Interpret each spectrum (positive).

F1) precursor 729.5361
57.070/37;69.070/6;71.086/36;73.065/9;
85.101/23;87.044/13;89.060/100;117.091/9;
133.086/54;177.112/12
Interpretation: Likely formula C37H76O13 ([M+H]+, ion C37H77O13+). Class: Organooxygen compounds. RT = 6.9 min.
Possible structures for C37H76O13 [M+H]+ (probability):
CCCCCCCCCCCCCOCCOCCOCCOCCOCCOCCOCCOCCOCCOCCOCCOCCO (0.30)
CC(C)CCCCCCCCCCOCCOCCOCCOCCOCCOCCOCCOCCOCCOCCOCCOCCO (0.04)
not listed (0.66)
Peak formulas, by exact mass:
57.070 = C4H9+
69.070 = C5H9+
71.086 = C5H11+
73.065 = C4H9O+
85.101 = C6H13+
87.044 = C4H7O2+
89.060 = C4H9O2+
117.091 = C6H13O2+
177.112 = C8H17O4+

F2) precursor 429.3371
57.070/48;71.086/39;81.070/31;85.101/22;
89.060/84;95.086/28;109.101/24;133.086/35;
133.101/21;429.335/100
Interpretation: Likely formula C28H44O3 ([M+H]+, ion C28H45O3+). RT = 7.0 min.
Peak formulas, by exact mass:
57.070 = C4H9+
71.086 = C5H11+
81.070 = C6H9+
85.101 = C6H13+
95.086 = C7H11+
109.101 = C8H13+
429.335 = C28H45O3+ precursor

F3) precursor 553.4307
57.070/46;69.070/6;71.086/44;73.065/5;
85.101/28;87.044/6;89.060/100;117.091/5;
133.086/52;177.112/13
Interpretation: Likely formula C29H60O9 ([M+H]+, ion C29H61O9+). RT = 7.0 min.
Possible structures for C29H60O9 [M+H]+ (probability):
CCCCCCCCCCCCCOCCOCCOCCOCCOCCOCCOCCOCCO (0.27)
CCCCCCC(C)CCCCCOCCOCCOCCOCCOCCOCCOCCOCCO (in silico) (0.03)
not listed (0.70)
Peak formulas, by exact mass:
57.070 = C4H9+
69.070 = C5H9+
71.086 = C5H11+
73.065 = C4H9O+
85.101 = C6H13+
87.044 = C4H7O2+
89.060 = C4H9O2+
117.091 = C6H13O2+
177.112 = C8H17O4+

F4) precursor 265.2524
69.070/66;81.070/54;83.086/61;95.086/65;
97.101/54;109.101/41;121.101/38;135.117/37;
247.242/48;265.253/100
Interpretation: The ion is C18H33O+. RT = 7.0 min.
Peak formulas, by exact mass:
69.070 = C5H9+ loss of C13H24O
81.070 = C6H9+ loss of C12H24O
83.086 = C6H11+ loss of C12H22O
95.086 = C7H11+ loss of C11H22O
97.101 = C7H13+ loss of C11H20O
109.101 = C8H13+ loss of C10H20O
135.117 = C10H15+ loss of C8H18O
247.242 = C18H31+ loss of H2O
265.253 = C18H33O+ precursor

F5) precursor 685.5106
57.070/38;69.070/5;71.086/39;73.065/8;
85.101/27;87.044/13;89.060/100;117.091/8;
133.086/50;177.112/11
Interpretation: Likely formula C35H72O12 ([M+H]+, ion C35H73O12+). Class: Organooxygen compounds. RT = 7.0 min.
Possible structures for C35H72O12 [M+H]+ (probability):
CCCCCCCCCCCCCOCCOCCOCCOCCOCCOCCOCCOCCOCCOCCOCCO (0.30)
CC(C)CCCCCCCCCCOCCOCCOCCOCCOCCOCCOCCOCCOCCOCCOCCO (0.09)
CCCCCCC(C)CCCCCOCCOCCOCCOCCOCCOCCOCCOCCOCCOCCOCCO (in silico) (0.03)
not listed (0.58)
Peak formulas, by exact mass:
57.070 = C4H9+
69.070 = C5H9+
71.086 = C5H11+
73.065 = C4H9O+
85.101 = C6H13+
87.044 = C4H7O2+
89.060 = C4H9O2+
117.091 = C6H13O2+
177.112 = C8H17O4+

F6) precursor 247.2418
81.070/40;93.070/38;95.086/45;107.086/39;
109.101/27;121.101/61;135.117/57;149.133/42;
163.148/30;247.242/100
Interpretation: The ion is C18H31+. RT = 7.0 min.
Peak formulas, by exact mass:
81.070 = C6H9+ loss of C12H22
93.070 = C7H9+ loss of C11H22
95.086 = C7H11+ loss of C11H20
107.086 = C8H11+ loss of C10H20
109.101 = C8H13+ loss of C10H18
135.117 = C10H15+ loss of C8H16
149.133 = C11H17+ loss of C7H14
163.148 = C12H19+ loss of C6H12
247.242 = C18H31+ precursor

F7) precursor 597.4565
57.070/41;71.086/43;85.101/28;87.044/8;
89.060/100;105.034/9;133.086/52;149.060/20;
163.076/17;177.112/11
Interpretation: Likely formula C31H64O10 ([M+H]+, ion C31H65O10+). RT = 7.0 min.
Possible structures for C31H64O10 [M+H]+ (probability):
CCCCCCCCCCCCCOCCOCCOCCOCCOCCOCCOCCOCCOCCO (0.29)
CC(C)CCCCCCCCCCOCCOCCOCCOCCOCCOCCOCCOCCOCCO (0.06)
CCCCCCCCCCC(C)COCCOCCOCCOCCOCCOCCOCCOCCOCCO (0.03)
not listed (0.62)
Peak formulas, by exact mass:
57.070 = C4H9+
71.086 = C5H11+
85.101 = C6H13+
87.044 = C4H7O2+
89.060 = C4H9O2+
105.034 = C7H5O+
149.060 = C9H9O2+
163.076 = C10H11O2+
177.112 = C8H17O4+

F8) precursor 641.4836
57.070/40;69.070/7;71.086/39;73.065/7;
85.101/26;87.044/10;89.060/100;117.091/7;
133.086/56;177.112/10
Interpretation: Likely formula C33H68O11 ([M+H]+, ion C33H69O11+). Class: Organooxygen compounds. RT = 7.0 min.
Possible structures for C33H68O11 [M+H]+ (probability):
C13-Alcohol-10-ethoxylate, CCCCCCCCCCCCCOCCOCCOCCOCCOCCOCCOCCOCCOCCOCCO (0.30)
CC(C)CCCCCCCCCCOCCOCCOCCOCCOCCOCCOCCOCCOCCOCCO (0.07)
not listed (0.63)
Peak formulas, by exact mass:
57.070 = C4H9+
69.070 = C5H9+
71.086 = C5H11+
73.065 = C4H9O+
85.101 = C6H13+
87.044 = C4H7O2+
89.060 = C4H9O2+
117.091 = C6H13O2+
177.112 = C8H17O4+

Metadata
Species: Homo sapiens
Acquired on: Q Exactive
Study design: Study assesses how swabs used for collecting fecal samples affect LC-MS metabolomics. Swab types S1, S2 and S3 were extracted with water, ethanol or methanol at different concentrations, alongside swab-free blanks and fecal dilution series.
Sample metadata: extract: 90% methanol; swab type: S3; material: feces; method: C18 RP-UHPLC Q Exactive positive
Study: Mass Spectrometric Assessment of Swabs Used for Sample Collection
